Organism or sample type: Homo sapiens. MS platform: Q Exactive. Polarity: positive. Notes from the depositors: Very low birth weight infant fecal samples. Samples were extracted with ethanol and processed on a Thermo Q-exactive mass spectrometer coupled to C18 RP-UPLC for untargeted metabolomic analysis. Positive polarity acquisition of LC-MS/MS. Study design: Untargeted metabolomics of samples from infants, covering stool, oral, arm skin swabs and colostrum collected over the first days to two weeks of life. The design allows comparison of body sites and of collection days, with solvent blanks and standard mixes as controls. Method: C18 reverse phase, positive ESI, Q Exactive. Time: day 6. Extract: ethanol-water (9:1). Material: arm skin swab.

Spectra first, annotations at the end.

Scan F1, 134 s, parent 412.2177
127.039 : 999 "C6H7O3+",
103.039 : 770 "C4H7O3+",
85.029 : 612 "C4H5O2+",
145.050 : 587 "C6H9O4+",
163.060 : 455 "C6H11O5+",
97.028 : 124 "C5H5O2+",
99.044 : 110 "C5H7O2+",
109.028 : 98 "C6H5O2+",
187.060 : 67 "C8H11O5+",
307.102 : 66,
128.042 : 62,
271.081 : 61,
289.091 : 44,
69.034 : 44 "C4H5O+",
205.071 : 38,
146.053 : 38,
81.034 : 34,
164.063 : 30
Scan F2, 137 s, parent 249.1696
139.112 : 999 "C9H15O+",
231.159 : 773 "C12H23O4+ (loss of H2O)",
69.070 : 530 "C5H9+",
121.101 : 508 "C9H13+",
81.070 : 352 "C6H9+",
93.070 : 267 "C7H9+",
157.122 : 247 "C9H17O2+ (loss of C3H8O3)",
97.101 : 219 "C7H13+",
159.081 : 196,
97.065 : 194 "C6H9O+",
232.144 : 187,
215.128 : 180 "C11H19O4+ (loss of CH6O)",
95.086 : 172 "C7H11+",
187.075 : 158,
133.101 : 128 "C10H13+",
111.117 : 120 "C8H15+",
189.091 : 115,
161.096 : 113 "C11H13O+ (loss of CH12O4)",
67.055 : 112 "C5H7+",
131.086 : 112 "C10H11+",
140.115 : 105,
232.164 : 99,
151.112 : 95 "C10H15O+ (loss of C2H10O4)",
79.054 : 93 "C6H7+",
83.049 : 89 "C5H7O+",
162.066 : 88,
55.055 : 87 "C4H7+",
204.078 : 82
Scan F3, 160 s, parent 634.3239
139.075 : 999 "C8H11O2+",
121.065 : 711 "C8H9O+",
107.049 : 349 "C7H7O+",
93.070 : 325 "C7H9+",
301.128 : 200 "C14H21O7+",
157.086 : 113 "C8H13O3+",
187.112 : 86 "C13H15O+",
133.065 : 69 "C9H9O+",
281.153 : 69 "C19H21O2+",
140.079 : 58,
122.068 : 56,
91.054 : 43 "C7H7+",
283.117 : 40,
97.028 : 33,
95.049 : 31
Scan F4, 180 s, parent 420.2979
229.144 : 999 "C12H21O4+",
193.122 : 582 "C12H17O2+",
293.211 : 562 "C18H29O3+",
285.169 : 491,
109.101 : 431 "C8H13+",
173.117 : 346 "C9H17O3+",
211.133 : 334 "C12H19O3+",
367.248 : 237 "C21H35O5+ (loss of 2 H2O + NH3)",
81.034 : 231 "C5H5O+",
275.200 : 227 "C18H27O2+",
83.086 : 225 "C6H11+",
155.107 : 206 "C9H15O2+",
67.055 : 205 "C5H7+",
385.261 : 187 "C21H37O6+ (loss of H2O + NH3)",
267.159 : 173,
125.096 : 171 "C8H13O+",
95.086 : 162 "C7H11+",
99.080 : 158 "C6H11O+",
95.049 : 155 "C6H7O+",
163.112 : 146 "C11H15O+",
71.086 : 145 "C5H11+",
230.147 : 143,
81.070 : 140 "C6H9+",
189.112 : 132 "C9H17O4+",
227.128 : 120 "C12H19O4+",
107.086 : 118 "C8H11+",
111.081 : 117 "C7H11O+",
294.214 : 116
Scan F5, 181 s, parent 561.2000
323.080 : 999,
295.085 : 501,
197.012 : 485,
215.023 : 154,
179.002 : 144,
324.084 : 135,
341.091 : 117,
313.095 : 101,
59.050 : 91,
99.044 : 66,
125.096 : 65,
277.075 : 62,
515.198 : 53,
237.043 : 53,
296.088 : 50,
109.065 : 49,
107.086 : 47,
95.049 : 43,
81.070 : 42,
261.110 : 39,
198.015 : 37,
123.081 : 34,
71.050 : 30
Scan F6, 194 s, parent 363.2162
291.195 : 999 "C18H27O3+ (loss of C3H4O2)",
149.060 : 946 "C9H9O2+",
363.216 : 883 "precursor",
179.070 : 878 "C10H11O3+",
125.096 : 770 "C8H13O+",
289.179 : 703 "C18H25O3+ (loss of C3H6O2)",
67.055 : 694 "C5H7+",
263.200 : 694 "C17H27O2+",
107.086 : 611 "C8H11+",
193.122 : 600 "C12H17O2+",
109.101 : 576 "C8H13+",
95.086 : 543 "C7H11+",
97.101 : 535 "C7H13+",
81.070 : 506 "C6H9+",
57.034 : 501 "C3H5O+",
93.070 : 451 "C7H9+",
189.112 : 443 "C9H17O4+",
153.091 : 431 "C9H13O2+",
83.086 : 415 "C6H11+",
135.080 : 412 "C9H11O+",
159.081 : 383 "C11H11O+",
55.055 : 379 "C4H7+",
121.101 : 356 "C9H13+",
79.054 : 351 "C6H7+",
165.091 : 315 "C10H13O2+",
171.102 : 296 "C9H15O3+",
292.199 : 283,
281.211 : 280 "C17H29O3+ (loss of C4H2O2)"
Scan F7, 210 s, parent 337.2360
337.236 : 999 "precursor",
81.070 : 170 "C6H9+",
296.258 : 163,
149.060 : 150 "C9H9O2+",
95.085 : 145 "C7H11+",
99.044 : 139 "C5H7O2+",
109.101 : 134 "C8H13+",
107.085 : 120 "C8H11+",
93.070 : 119 "C7H9+",
163.075 : 115 "C10H11O2+",
57.070 : 112 "C4H9+",
67.055 : 109 "C5H7+",
99.080 : 105 "C6H11O+",
152.059 : 103,
121.101 : 102 "C9H13+",
319.227 : 100 "C20H31O3+ (loss of H2O)",
133.101 : 93 "C10H13+",
261.221 : 90 "C18H29O+ (loss of C2H4O3)",
119.086 : 89 "C9H11+",
277.216 : 81 "C18H29O2+ (loss of C2H4O2)",
105.033 : 81 "C7H5O+",
123.081 : 80 "C8H11O+",
109.065 : 80 "C7H9O+",
125.096 : 77 "C8H13O+",
69.070 : 71 "C5H9+",
149.096 : 69 "C10H13O+",
210.064 : 67,
147.117 : 66 "C11H15+"
Scan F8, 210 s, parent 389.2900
81.070 : 999 "C6H9+",
95.086 : 915 "C7H11+",
109.101 : 769 "C8H13+",
67.055 : 669 "C5H7+",
279.232 : 600 "C18H31O2+",
173.117 : 505 "C9H17O3+",
93.070 : 456 "C7H9+",
121.101 : 455 "C9H13+",
353.269 : 439 "C21H37O4+ (loss of 2 H2O)",
69.070 : 399 "C5H9+",
281.211 : 374,
277.216 : 350 "C18H29O2+",
107.086 : 344 "C8H11+",
261.221 : 325 "C18H29O+",
123.117 : 319 "C9H15+",
135.117 : 289 "C10H15+",
371.280 : 276 "C21H39O5+ (loss of H2O)",
155.107 : 269 "C9H15O2+",
295.226 : 268 "C18H31O3+ (loss of C3H10O3)",
97.101 : 254 "C7H13+",
139.112 : 247 "C9H15O+",
125.096 : 245 "C8H13O+",
83.086 : 245 "C6H11+",
79.054 : 231 "C6H7+",
137.132 : 200 "C10H17+",
355.248 : 182 "C20H35O5+ (loss of CH6O)",
263.201 : 181,
119.086 : 181 "C9H11+"
Scan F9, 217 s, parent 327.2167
275.200 : 999,
93.070 : 610 "C7H9+",
99.044 : 603,
81.070 : 600 "C6H9+",
293.210 : 594,
95.086 : 547 "C7H11+",
67.055 : 519 "C5H7+",
107.086 : 500 "C8H11+",
139.112 : 459,
125.096 : 456 "C8H13O+",
95.049 : 433 "C6H7O+",
109.101 : 417 "C8H13+",
57.070 : 417,
97.101 : 405 "C7H13+",
79.054 : 395 "C6H7+",
121.101 : 395 "C9H13+",
147.117 : 354 "C11H15+",
207.138 : 345 "C13H19O2+",
291.195 : 331 "C18H27O3+ (loss of 2 H2O)",
55.055 : 330 "C4H7+",
83.086 : 323 "C6H11+",
133.101 : 319 "C10H13+",
119.086 : 315 "C9H11+",
85.065 : 314,
105.070 : 297 "C8H9+",
149.096 : 290 "C10H13O+",
81.034 : 286,
69.070 : 270 "C5H9+"
Scan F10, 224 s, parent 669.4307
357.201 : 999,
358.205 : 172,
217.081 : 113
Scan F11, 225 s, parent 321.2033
321.204 : 999 "precursor",
165.127 : 116 "C11H17O+",
303.231 : 80,
261.221 : 68,
71.086 : 55 "C5H11+",
81.070 : 50 "C6H9+",
95.086 : 47 "C7H11+",
107.086 : 38 "C8H11+",
99.080 : 37 "C6H11O+",
93.070 : 36 "C7H9+",
109.065 : 36 "C7H9O+",
55.055 : 31 "C4H7+",
125.096 : 28 "C8H13O+",
109.101 : 27 "C8H13+",
123.118 : 27 "C9H15+",
105.070 : 27 "C8H9+",
304.234 : 25,
67.055 : 25 "C5H7+",
237.148 : 24 "C14H21O3+ (loss of C3H9NaO)",
119.086 : 24 "C9H11+",
133.101 : 24 "C10H13+",
84.045 : 23,
97.101 : 23 "C7H13+",
83.086 : 22 "C6H11+",
89.023 : 22 "C3H5O3+",
69.070 : 22 "C5H9+",
124.120 : 20,
83.049 : 19 "C5H7O+"
Scan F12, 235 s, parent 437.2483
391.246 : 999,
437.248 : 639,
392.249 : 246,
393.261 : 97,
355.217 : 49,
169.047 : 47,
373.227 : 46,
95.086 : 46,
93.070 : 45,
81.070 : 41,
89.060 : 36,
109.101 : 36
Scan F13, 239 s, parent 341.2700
95.086 : 999 "C7H11+",
163.075 : 929 "C10H11O2+",
105.034 : 847 "C7H5O+",
81.070 : 799 "C6H9+",
109.101 : 637 "C8H13+",
107.086 : 486 "C8H11+",
121.101 : 481 "C9H13+",
67.055 : 467 "C5H7+",
93.070 : 431 "C7H9+",
99.081 : 425 "C6H11O+",
71.086 : 415 "C5H11+",
69.070 : 386 "C5H9+",
83.086 : 373 "C6H11+",
57.070 : 365 "C4H9+",
135.117 : 331 "C10H15+",
137.096 : 316 "C9H13O+",
71.050 : 311 "C4H7O+",
123.117 : 302 "C9H15+",
133.101 : 300 "C10H13+",
119.086 : 298 "C9H11+",
125.096 : 286 "C8H13O+",
211.060 : 278,
165.127 : 255 "C11H17O+",
307.227 : 249 "C19H31O3+ (loss of CH6O)",
97.065 : 239 "C6H9O+",
97.101 : 221 "C7H13+",
147.116 : 221 "C11H15+",
79.054 : 218 "C6H7+"

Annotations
F1 (412.2177): C17H34NO10+; most likely C17H30O10 as [M+NH4]+. No structure assigned.
Ranked candidates for C17H30O10 [M+NH4]+: 24% CCCC(C)OC1OC(COC(=O)CC(C)(O)CC(=O)O)C(O)C(O)C1O; 3% CC(C)CCOC1OC(COC(=O)CC(C)(O)CC(=O)O)C(O)C(O)C1O (in silico); 73% not listed
F2 (249.1696): C12H25O5+; most likely C12H24O5 as [M+H]+. No structure assigned. (p = 0.95)
F3 (634.3239): C33H48NO11+; most likely C33H44O11 as [M+NH4]+. No structure assigned. (p = 0.99)
F4 (420.2979): C21H42NO7+; most likely C21H38O7 as [M+NH4]+. No structure assigned. Class: Fatty Acyls.
F5 (561.2000): No annotation.
F6 (363.2162): C21H31O5+; most likely C21H30O5 as [M+H]+. No structure assigned.
F7 (337.2360): Ion formula C20H33O4+; adduct and structure open.
F8 (389.2900): C21H41O6+; most likely C21H40O6 as [M+H]+. No structure assigned.
F9 (327.2167): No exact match. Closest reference: FA 18:4;O ([M+H]+ 293.2111), shifted by +34.0055 (+H2O2). Likely C18H30O5, observed as [M+H]+. The link is tentative.
F10 (669.4307): Unknown.
F11 (321.2033): C17H30NaO4+; most likely C17H30O4 as [M+Na]+. No structure assigned. This ion alone may not settle the call.
F12 (437.2483): No confident match or formula.
F13 (341.2700): Tentative composition C20H37O4+. (p = 0.83)
